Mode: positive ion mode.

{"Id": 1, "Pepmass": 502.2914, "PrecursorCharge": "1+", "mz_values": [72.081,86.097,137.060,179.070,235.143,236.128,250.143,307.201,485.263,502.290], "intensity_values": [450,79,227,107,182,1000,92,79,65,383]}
Likely formula C27H39N3O6 ([M+H]+, ion C27H40N3O6+). Class: Phenols. It comes off at 175 s.
Candidates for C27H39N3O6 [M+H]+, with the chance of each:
- COc1cc(CCC(=O)NCCCCNCCCNC(=O)CCc2ccc(O)c(OC)c2)ccc1O (in silico) (0.16)
- COc1ccc(CCC(=O)NCCCCNCCCNC(=O)CCc2ccc(OC)c(O)c2)cc1O (in silico) (0.03)
- other (0.81)
Assigned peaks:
- 72.081 C4H10N+
- 86.097 C5H12N+
- 137.060 C8H9O2+
- 179.070 C10H11O3+
- 235.143 C13H19N2O2+
- 236.128 C13H18NO3+
- 250.143 C14H20NO3+
- 307.201 C17H27N2O3+
- 485.263 C27H37N2O6+ (NH3 lost)
- 502.290 C27H40N3O6+ (precursor)

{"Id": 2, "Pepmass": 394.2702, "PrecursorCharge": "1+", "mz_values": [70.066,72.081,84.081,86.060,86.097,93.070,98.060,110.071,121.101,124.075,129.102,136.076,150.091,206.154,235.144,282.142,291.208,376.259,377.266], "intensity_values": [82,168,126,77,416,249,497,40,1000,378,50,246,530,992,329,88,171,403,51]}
Best ion formula, uncertain: C21H36N3O4+. It comes off at 166 s.
Assigned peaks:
- 70.066 C4H8N+
- 72.081 C4H10N+
- 84.081 C5H10N+
- 86.060 C4H8NO+
- 86.097 C5H12N+
- 93.070 C7H9+
- 98.060 C5H8NO+
- 110.071 C5H8N3+
- 121.101 C9H13+
- 124.075 C7H10NO+
- 129.102 C6H13N2O+
- 136.076 C8H10NO+
- 150.091 C9H12NO+
- 206.154 C13H20NO+
- 235.144 C13H19N2O2+
- 376.259 C21H34N3O3+ (H2O lost)

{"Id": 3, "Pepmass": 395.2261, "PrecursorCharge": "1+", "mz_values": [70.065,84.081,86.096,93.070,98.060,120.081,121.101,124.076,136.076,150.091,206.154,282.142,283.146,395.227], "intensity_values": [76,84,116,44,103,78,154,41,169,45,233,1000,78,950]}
Likely formula C17H32N4O5 ([M+Na]+, ion C17H32N4NaO5+). It comes off at 164 s.
Assigned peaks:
- 70.065 C4H8N+
- 84.081 C5H10N+
- 86.096 C5H12N+
- 93.070 C7H9+
- 98.060 C5H8NO+
- 120.081 C8H10N+
- 121.101 C9H13+
- 124.076 C7H10NO+
- 136.076 C8H10NO+
- 150.091 C9H12NO+
- 206.154 C13H20NO+
- 282.142 C11H21N3NaO4+
- 395.227 C17H32N4NaO5+ (precursor)

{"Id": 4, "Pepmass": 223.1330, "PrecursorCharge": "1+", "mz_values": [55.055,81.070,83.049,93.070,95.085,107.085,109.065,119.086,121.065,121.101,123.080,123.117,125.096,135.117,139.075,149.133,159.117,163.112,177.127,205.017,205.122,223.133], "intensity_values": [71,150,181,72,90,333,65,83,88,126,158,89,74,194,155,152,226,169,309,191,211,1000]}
The ion is C13H19O3+. It comes off at 161 s.
Assigned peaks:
- 55.055 C4H7+
- 81.070 C6H9+
- 83.049 C5H7O+
- 93.070 C7H9+
- 95.085 C7H11+
- 107.085 C8H11+
- 109.065 C7H9O+
- 119.086 C9H11+
- 121.065 C8H9O+
- 121.101 C9H13+
- 123.080 C8H11O+
- 123.117 C9H15+
- 125.096 C8H13O+ (C5H6O2 lost)
- 135.117 C10H15+ (C3H4O3 lost)
- 139.075 C8H11O2+ (C5H8O lost)
- 149.133 C11H17+ (C2H2O3 lost)
- 159.117 C12H15+ (CH2O2 + H2O lost)
- 163.112 C11H15O+ (C2H4O2 lost)
- 177.127 C12H17O+ (CH2O2 lost)
- 205.122 C13H17O2+ (H2O lost)
- 223.133 C13H19O3+ (precursor)

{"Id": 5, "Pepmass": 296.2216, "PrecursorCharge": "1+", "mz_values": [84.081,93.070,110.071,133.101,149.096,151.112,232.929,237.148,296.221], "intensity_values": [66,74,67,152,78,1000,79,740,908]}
The ion is C17H30NO3+. Class: Organonitrogen compounds. It comes off at 136 s.
Assigned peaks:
- 84.081 C5H10N+
- 93.070 C7H9+
- 133.101 C10H13+
- 149.096 C10H13O+
- 151.112 C10H15O+
- 237.148 C14H21O3+ (C3H9N lost)
- 296.221 C17H30NO3+ (precursor)

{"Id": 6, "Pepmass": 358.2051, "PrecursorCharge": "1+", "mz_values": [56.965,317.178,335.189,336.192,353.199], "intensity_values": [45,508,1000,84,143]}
Unknown. It comes off at 286 s.

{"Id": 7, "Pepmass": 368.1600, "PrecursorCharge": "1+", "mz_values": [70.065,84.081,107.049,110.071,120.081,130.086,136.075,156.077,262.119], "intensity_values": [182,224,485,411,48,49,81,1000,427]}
Formula only (level 4): C20H21N3O4, [M+H]+. It comes off at 29 s.
Assigned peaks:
- 70.065 C4H8N+
- 84.081 C5H10N+
- 107.049 C7H7O+
- 110.071 C5H8N3+
- 120.081 C8H10N+
- 130.086 C6H12NO2+
- 136.075 C8H10NO+
- 156.077 C6H10N3O2+
- 262.119 C13H16N3O3+

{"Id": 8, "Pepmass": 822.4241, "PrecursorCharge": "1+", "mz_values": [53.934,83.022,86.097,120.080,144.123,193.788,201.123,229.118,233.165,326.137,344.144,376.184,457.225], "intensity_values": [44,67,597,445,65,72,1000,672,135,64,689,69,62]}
Likely formula C38H59N7O13 ([M+H]+, ion C38H60N7O13+). Class: Polypeptides. It comes off at 228 s.
Assigned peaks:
- 86.097 C5H12N+
- 120.080 C8H10N+
- 144.123 C5H14N5+
- 201.123 C9H17N2O3+
- 229.118 C10H17N2O4+
- 233.165 C14H21N2O+
- 457.225 C15H33N6O10+

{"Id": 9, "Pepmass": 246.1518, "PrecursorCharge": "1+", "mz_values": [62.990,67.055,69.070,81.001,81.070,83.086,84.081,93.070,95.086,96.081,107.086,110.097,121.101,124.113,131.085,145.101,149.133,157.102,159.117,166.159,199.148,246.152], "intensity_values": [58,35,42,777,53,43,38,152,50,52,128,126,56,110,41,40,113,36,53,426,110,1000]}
Likely formula C12H23NO2S ([M+H]+, ion C12H24NO2S+). Class: Sulfonyls. It comes off at 285 s.
Candidates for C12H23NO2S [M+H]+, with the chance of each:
- CS(=O)(=O)CCCCCCCCCCC#N (in silico) (0.19)
- other (0.81)
Assigned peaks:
- 62.990 CH3OS+
- 67.055 C5H7+
- 69.070 C5H9+
- 81.001 CH5O2S+
- 81.070 C6H9+
- 83.086 C6H11+
- 84.081 C5H10N+
- 93.070 C7H9+
- 95.086 C7H11+
- 96.081 C6H10N+
- 107.086 C8H11+
- 110.097 C7H12N+
- 121.101 C9H13+
- 124.113 C8H14N+
- 131.085 C10H11+
- 145.101 C11H13+
- 149.133 C11H17+ (CH7NO2S lost)
- 159.117 C12H15+ (H9NO2S lost)
- 166.159 C11H20N+ (CH4O2S lost)
- 246.152 C12H24NO2S+ (precursor)

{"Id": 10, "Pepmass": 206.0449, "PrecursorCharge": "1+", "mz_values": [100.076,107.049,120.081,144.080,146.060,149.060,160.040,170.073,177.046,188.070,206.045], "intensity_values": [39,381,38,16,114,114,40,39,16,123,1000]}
Likely formula C10H7NO4 ([M+H]+, ion C10H8NO4+). It comes off at 37 s.
Candidates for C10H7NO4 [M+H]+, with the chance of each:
- xanthurenic acid, O=C(O)c1cc(O)c2cccc(O)c2n1 (0.06)
- 6-hydroxykynurenic acid, O=C(O)c1cc(=O)c2cc(O)ccc2[nH]1 (0.04)
- other (0.90)
Assigned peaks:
- 107.049 C7H7O+ (C3HNO3 lost)
- 160.040 C9H6NO2+ (CH2O2 lost)
- 206.045 C10H8NO4+ (precursor)

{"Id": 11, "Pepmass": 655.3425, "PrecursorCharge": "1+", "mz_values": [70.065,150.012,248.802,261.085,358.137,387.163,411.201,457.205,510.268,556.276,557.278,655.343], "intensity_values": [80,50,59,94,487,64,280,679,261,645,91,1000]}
Likely formula C31H48N6O8 ([M+Na]+, ion C31H48N6NaO8+). Class: Polypeptides. It comes off at 186 s.
Assigned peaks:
- 70.065 C4H8N+
- 261.085 C11H14N2NaO4+
- 358.137 C16H21N3NaO5+
- 510.268 C25H37N5NaO5+
- 655.343 C31H48N6NaO8+ (precursor)

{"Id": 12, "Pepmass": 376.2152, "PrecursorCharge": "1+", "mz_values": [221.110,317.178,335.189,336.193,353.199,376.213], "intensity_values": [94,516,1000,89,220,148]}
No confident match or formula. It comes off at 285 s.

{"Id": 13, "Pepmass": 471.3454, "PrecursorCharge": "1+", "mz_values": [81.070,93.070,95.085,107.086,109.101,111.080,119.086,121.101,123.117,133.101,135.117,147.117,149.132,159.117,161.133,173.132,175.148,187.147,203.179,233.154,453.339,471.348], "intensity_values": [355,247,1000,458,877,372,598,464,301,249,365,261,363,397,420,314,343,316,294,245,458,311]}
The ion is C30H47O4+. Class: Prenol lipids. It comes off at 320 s.
Assigned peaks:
- 81.070 C6H9+
- 93.070 C7H9+
- 95.085 C7H11+
- 107.086 C8H11+
- 109.101 C8H13+
- 111.080 C7H11O+
- 119.086 C9H11+
- 121.101 C9H13+
- 123.117 C9H15+
- 133.101 C10H13+
- 135.117 C10H15+
- 147.117 C11H15+
- 149.132 C11H17+
- 159.117 C12H15+
- 161.133 C12H17+
- 173.132 C13H17+
- 175.148 C13H19+
- 187.147 C14H19+
- 203.179 C15H23+
- 233.154 C15H21O2+
- 471.348 C30H47O4+ (precursor)

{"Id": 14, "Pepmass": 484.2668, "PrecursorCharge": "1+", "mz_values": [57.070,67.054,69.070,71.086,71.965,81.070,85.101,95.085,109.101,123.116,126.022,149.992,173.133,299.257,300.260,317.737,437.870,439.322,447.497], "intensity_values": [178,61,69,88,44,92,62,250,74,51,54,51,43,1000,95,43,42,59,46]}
The ion is C21H43NO9P+. Class: Glycerophospholipids. It comes off at 336 s.
Assigned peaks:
- 57.070 C4H9+
- 67.054 C5H7+
- 69.070 C5H9+
- 71.086 C5H11+
- 81.070 C6H9+
- 85.101 C6H13+
- 95.085 C7H11+
- 109.101 C8H13+
- 123.116 C9H15+
- 173.133 C13H17+
- 299.257 C18H35O3+

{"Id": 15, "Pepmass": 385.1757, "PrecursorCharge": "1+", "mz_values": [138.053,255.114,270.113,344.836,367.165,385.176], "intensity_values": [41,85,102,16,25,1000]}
Likely formula C21H24N2O5 ([M+H]+, ion C21H25N2O5+). It comes off at 226 s.
Assigned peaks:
- 255.114 C15H15N2O2+
- 270.113 C16H16NO3+
- 367.165 C21H23N2O4+ (H2O lost)
- 385.176 C21H25N2O5+ (precursor)

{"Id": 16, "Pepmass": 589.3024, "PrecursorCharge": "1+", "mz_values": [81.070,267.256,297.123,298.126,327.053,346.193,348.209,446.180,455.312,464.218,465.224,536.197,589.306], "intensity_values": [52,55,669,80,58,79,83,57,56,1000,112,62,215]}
Likely formula C33H40N4O6 ([M+H]+, ion C33H41N4O6+). Class: Tetrapyrroles and derivatives. It comes off at 260 s.
Candidates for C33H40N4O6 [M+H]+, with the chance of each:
- CCC1=C(C)C(C=c2[nH]c(=Cc3[nH]c(CC4NC(=O)C(C)=C4CC)c(C)c3CCC(=O)O)c(CCC(=O)O)c2C)=NC1=O (0.30)
- other (0.70)
Assigned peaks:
- 81.070 C6H9+
- 297.123 C17H17N2O3+
- 464.218 C26H30N3O5+
- 589.306 C33H41N4O6+ (precursor)

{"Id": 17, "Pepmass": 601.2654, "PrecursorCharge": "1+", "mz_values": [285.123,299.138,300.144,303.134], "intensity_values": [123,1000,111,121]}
The ion is C33H37N4O7+. Class: Tetrapyrroles and derivatives. It comes off at 292 s.
Assigned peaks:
- 285.123 C16H17N2O3+
- 299.138 C17H19N2O3+
- 303.134 C16H19N2O4+

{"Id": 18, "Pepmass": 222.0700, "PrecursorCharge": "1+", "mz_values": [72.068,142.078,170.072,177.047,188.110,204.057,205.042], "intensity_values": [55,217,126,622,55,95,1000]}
The ion is C12H13ClNO+. It comes off at 117 s.
Assigned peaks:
- 142.078 C11H10+•
- 177.047 C11H10Cl+ (CH3NO lost)
- 204.057 C12H11ClN+ (H2O lost)
- 205.042 C12H10ClO+ (NH3 lost)

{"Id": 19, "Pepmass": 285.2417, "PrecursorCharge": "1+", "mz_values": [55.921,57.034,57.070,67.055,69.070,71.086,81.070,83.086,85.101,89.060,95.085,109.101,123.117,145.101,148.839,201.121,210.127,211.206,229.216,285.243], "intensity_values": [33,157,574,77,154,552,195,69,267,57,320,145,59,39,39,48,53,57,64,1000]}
The ion is C17H33O3+. Class: Glycerolipids. It comes off at 330 s.
Assigned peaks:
- 57.034 C3H5O+
- 57.070 C4H9+
- 67.055 C5H7+
- 69.070 C5H9+
- 71.086 C5H11+
- 81.070 C6H9+
- 83.086 C6H11+
- 85.101 C6H13+
- 95.085 C7H11+
- 109.101 C8H13+
- 123.117 C9H15+
- 145.101 C11H13+
- 211.206 C14H27O+ (C3H6O2 lost)
- 229.216 C14H29O2+ (C3H4O lost)
- 285.243 C17H33O3+ (precursor)

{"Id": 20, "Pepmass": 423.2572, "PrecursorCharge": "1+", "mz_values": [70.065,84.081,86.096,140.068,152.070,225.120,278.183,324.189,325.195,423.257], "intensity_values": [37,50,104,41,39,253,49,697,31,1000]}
Likely formula C19H36N4O5 ([M+Na]+, ion C19H36N4NaO5+). It comes off at 161 s.
Assigned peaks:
- 70.065 C4H8N+
- 84.081 C5H10N+
- 86.096 C5H12N+
- 140.068 C5H11NNaO2+
- 152.070 C8H10NO2+
- 225.120 C9H18N2NaO3+
- 278.183 C13H25N3NaO2+
- 324.189 C14H27N3NaO4+ (C5H9NO lost)
- 423.257 C19H36N4NaO5+ (precursor)

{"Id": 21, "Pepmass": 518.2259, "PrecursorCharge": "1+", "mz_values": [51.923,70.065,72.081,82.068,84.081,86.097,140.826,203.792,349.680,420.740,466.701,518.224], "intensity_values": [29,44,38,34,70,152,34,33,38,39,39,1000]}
Likely formula C27H33N3O6 ([M+Na]+, ion C27H33N3NaO6+). This ion alone may not settle the call. It comes off at 172 s.
Assigned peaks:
- 70.065 C4H8N+
- 72.081 C4H10N+
- 84.081 C5H10N+
- 86.097 C5H12N+
- 518.224 C27H33N3NaO6+ (precursor)

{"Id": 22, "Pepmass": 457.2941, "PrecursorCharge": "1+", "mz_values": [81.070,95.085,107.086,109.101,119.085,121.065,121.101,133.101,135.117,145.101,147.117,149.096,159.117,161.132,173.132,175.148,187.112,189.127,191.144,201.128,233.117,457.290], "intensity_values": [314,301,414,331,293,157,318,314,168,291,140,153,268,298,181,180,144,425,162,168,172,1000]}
No confident match or formula. It comes off at 273 s.

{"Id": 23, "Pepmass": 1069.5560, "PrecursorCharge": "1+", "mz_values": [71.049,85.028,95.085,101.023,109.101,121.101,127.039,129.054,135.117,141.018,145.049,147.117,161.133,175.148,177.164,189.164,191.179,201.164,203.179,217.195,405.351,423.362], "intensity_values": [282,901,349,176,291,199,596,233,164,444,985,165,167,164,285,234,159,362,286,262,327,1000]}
Soyasaponin bg, CC1=C(O)C(=O)CC(OC2CC(C)(C)CC3C4=CCC5C6(C)CCC(OC7OC(C(=O)O)C(O)C(O)C7OC7OC(CO)C(O)C(O)C7OC7OC(C)C(O)C(O)C7O)C(C)(CO)C6CCC5(C)C4(C)CCC23C)O1 or a close isomer (C54H84O21, [M+H]+). It comes off at 319 s.
Candidates, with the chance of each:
- Soyasaponin bg, CC1=C(O)C(=O)CC(OC2CC(C)(C)CC3C4=CCC5C6(C)CCC(OC7OC(C(=O)O)C(O)C(O)C7OC7OC(CO)C(O)C(O)C7OC7OC(C)C(O)C(O)C7O)C(C)(CO)C6CCC5(C)C4(C)CCC23C)O1 as [M+H]+ (0.21)
- Primulic acid, CC1OC(OC2C(OC3CCC4(C)C(CCC5(C)C4CC=C4C6CC(C)(C)CCC6(CO)C(O)CC45C)C3(C)C)OC(C(=O)O)C(OC3OC(COC4OC(CO)C(O)C(O)C4O)C(O)C(O)C3O)C2O)C(O)C(O)C1O as [M+H-2H2O]+ (0.03)
- other (0.76)
Assigned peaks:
- 71.049 C4H7O+
- 85.028 C4H5O2+
- 95.085 C7H11+
- 101.023 C4H5O3+
- 109.101 C8H13+
- 121.101 C9H13+
- 127.039 C6H7O3+
- 129.054 C6H9O3+
- 135.117 C10H15+
- 141.018 C6H5O4+
- 145.049 C6H9O4+
- 147.117 C11H15+
- 161.133 C12H17+
- 175.148 C13H19+
- 177.164 C13H21+
- 189.164 C14H21+
- 191.179 C14H23+
- 201.164 C15H21+
- 203.179 C15H23+
- 217.195 C16H25+
- 405.351 C30H45+
- 423.362 C30H47O+

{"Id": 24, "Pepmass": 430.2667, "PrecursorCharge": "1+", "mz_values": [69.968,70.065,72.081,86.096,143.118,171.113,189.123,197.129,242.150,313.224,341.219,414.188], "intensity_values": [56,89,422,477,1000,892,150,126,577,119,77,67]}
Likely formula C19H35N5O6 ([M+H]+, ion C19H36N5O6+). Class: Carboxylic acids and derivatives. It comes off at 141 s.
Assigned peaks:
- 70.065 C4H8N+
- 72.081 C4H10N+
- 86.096 C5H12N+
- 143.118 C7H15N2O+
- 171.113 C8H15N2O2+
- 189.123 C8H17N2O3+
- 197.129 C10H17N2O2+
- 242.150 C11H20N3O3+
- 313.224 C15H29N4O3+
- 341.219 C16H29N4O4+ (C3H7NO2 lost)

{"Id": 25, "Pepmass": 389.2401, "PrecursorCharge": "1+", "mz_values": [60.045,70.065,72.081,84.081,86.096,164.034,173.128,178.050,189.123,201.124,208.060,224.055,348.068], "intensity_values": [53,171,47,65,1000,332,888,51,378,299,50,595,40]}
Likely formula C17H32N4O6 ([M+H]+, ion C17H33N4O6+). Class: Polypeptides. It comes off at 155 s.
Candidates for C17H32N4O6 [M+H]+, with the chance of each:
- CC(C)CC(NC(=O)C(N)CO)C(=O)NC(CC(C)C)C(=O)NCC(=O)O (in silico) (0.12)
- CCC(C)C(NC(=O)C(N)CO)C(=O)NC(CC(C)C)C(=O)NCC(=O)O (in silico) (0.03)
- other (0.85)
Assigned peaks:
- 60.045 C2H6NO+
- 70.065 C4H8N+
- 72.081 C4H10N+
- 84.081 C5H10N+
- 86.096 C5H12N+
- 164.034 C8H6NO3+
- 173.128 C8H17N2O2+
- 178.050 C9H8NO3+
- 189.123 C8H17N2O3+
- 201.124 C9H17N2O3+
- 208.060 C10H10NO4+

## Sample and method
Sample origin: Mus musculus
Instrument: Q Exactive
Preparation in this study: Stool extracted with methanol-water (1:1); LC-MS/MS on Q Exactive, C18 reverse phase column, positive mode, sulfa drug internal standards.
Run details: extract: methanol-water (1:1); sleep: ad libitum; time: surgery; treatment: MV; latitude and longitude as deposited: 42.06 N, 87.67 W; method: C18 reverse phase, positive mode, Q Exactive; material: stool; strain: C57BL/6N
Study: ONR Primary - Stool
Accession: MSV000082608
